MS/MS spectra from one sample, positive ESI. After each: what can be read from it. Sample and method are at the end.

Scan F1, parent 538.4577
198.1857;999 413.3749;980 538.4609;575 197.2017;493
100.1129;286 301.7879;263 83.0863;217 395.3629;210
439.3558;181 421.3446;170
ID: Likely formula C31H59N3O4 ([M+H]+, ion C31H60N3O4+). (p = 0.92). It comes off at 74 s. Collision energy 40.
Peaks: 538.4609 = precursor; 439.3558 = C25H47N2O4+; 421.3446 = C25H45N2O3+; 413.3749 = C24H49N2O3+; 198.1857 = C12H24NO+; 197.2017 = C12H25N2+; 100.1129 = C6H14N+; 83.0863 = C6H11+
Possible structures for C31H59N3O4 [M+H]+ (probability): O=C(O)CCCCCCCCCCCNC(=O)CCCCCCCCCCCNC(=O)NC1CCCCC1 (in silico): 22%; none of these: 78%

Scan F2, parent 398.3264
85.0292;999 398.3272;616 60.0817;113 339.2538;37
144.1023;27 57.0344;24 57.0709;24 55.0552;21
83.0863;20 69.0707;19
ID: The ion is C23H44NO4+. Likely class: Fatty Acyls. (p = 1.00). It comes off at 75 s. Collision energy 40.
Peaks: 398.3272 = precursor; 85.0292 = C4H5O2+; 60.0817 = C3H10N+

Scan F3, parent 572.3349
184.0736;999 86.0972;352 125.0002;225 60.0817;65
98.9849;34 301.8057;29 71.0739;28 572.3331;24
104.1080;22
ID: Ion formula probably C29H51NO8P+. It comes off at 75 s. Collision energy 40.
Peaks: 572.3331 = precursor; 184.0736 = C5H15NO4P+; 125.0002 = C2H6O4P+; 86.0972 = C5H12N+; 60.0817 = C3H10N+

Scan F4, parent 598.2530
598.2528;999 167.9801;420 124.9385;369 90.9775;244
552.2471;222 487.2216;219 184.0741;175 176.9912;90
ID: Not annotated. It comes off at 75 s. Collision energy 40.

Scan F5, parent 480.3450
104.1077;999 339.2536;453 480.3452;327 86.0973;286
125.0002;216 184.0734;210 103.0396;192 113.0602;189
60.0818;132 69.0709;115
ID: The ion is C24H51NO6P+. (p = 1.00). It comes off at 76 s. Collision energy 40.
Peaks: 480.3452 = precursor; 125.0002 = C2H6O4P+; 113.0602 = C6H9O2+; 104.1077 = C5H14NO+; 103.0396 = C4H7O3+; 86.0973 = C5H12N+; 69.0709 = C5H9+; 60.0818 = C3H10N+

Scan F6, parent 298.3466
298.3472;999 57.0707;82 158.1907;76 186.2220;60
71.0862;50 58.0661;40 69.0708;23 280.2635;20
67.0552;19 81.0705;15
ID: The ion is C20H44N+. Likely class: Organonitrogen compounds. (p = 1.00). It comes off at 77 s. Collision energy 40.
Peaks: 298.3472 = precursor; 186.2220 = C12H28N+; 158.1907 = C10H24N+; 71.0862 = C5H11+; 69.0708 = C5H9+; 58.0661 = C3H8N+; 57.0707 = C4H9+

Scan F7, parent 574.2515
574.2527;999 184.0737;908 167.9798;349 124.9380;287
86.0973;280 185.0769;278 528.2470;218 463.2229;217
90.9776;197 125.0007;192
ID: No annotation. It comes off at 78 s. Collision energy 40.

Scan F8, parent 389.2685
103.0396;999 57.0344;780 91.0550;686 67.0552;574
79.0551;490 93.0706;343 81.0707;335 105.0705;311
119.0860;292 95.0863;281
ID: The ion is C24H37O4+. (p = 0.95). It comes off at 78 s. Collision energy 40.
Peaks: 119.0860 = C9H11+; 105.0705 = C8H9+; 103.0396 = C4H7O3+; 95.0863 = C7H11+; 93.0706 = C7H9+; 91.0550 = C7H7+; 81.0707 = C6H9+; 79.0551 = C6H7+; 67.0552 = C5H7+; 57.0344 = C3H5O+

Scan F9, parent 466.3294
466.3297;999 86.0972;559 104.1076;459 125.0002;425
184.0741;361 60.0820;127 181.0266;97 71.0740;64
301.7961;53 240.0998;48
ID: Lipid LPC O-15:1 (C23H48NO6P, [M+H]+); chains and positions are not fixed. (p = 0.97). It comes off at 78 s. Collision energy 40.
Peaks: 466.3297 = precursor; 184.0741 = C5H15NO4P+; 181.0266 = C5H10O5P+; 125.0002 = C2H6O4P+; 104.1076 = C5H14NO+; 86.0972 = C5H12N+; 60.0820 = C3H10N+

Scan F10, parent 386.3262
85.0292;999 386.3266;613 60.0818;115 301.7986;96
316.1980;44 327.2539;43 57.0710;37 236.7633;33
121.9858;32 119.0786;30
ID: Lipid: CAR 15:0 (C22H43NO4, [M+H]+). It comes off at 80 s. Collision energy 40.
Peaks: 386.3266 = precursor; 327.2539 = C19H35O4+; 85.0292 = C4H5O2+; 60.0818 = C3H10N+

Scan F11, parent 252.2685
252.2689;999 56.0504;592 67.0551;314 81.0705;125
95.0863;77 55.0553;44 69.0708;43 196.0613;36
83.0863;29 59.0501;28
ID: The ion is C17H34N+. (p = 0.99). It comes off at 80 s. Collision energy 40.
Peaks: 252.2689 = precursor; 95.0863 = C7H11+; 83.0863 = C6H11+; 81.0705 = C6H9+; 69.0708 = C5H9+; 67.0551 = C5H7+; 56.0504 = C3H6N+; 55.0553 = C4H7+

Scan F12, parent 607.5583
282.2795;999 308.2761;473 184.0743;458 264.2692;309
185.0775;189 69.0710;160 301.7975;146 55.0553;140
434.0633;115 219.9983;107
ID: Unassigned. It comes off at 81 s. Collision energy 40.

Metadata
Species: Homo sapiens
Instrument: Thermo Q Exactive HF hybrid Orbitrap
This injection: strain: A549; treatment: mock infection (DMEM only); material: A549 cells; time: 4 days
Project: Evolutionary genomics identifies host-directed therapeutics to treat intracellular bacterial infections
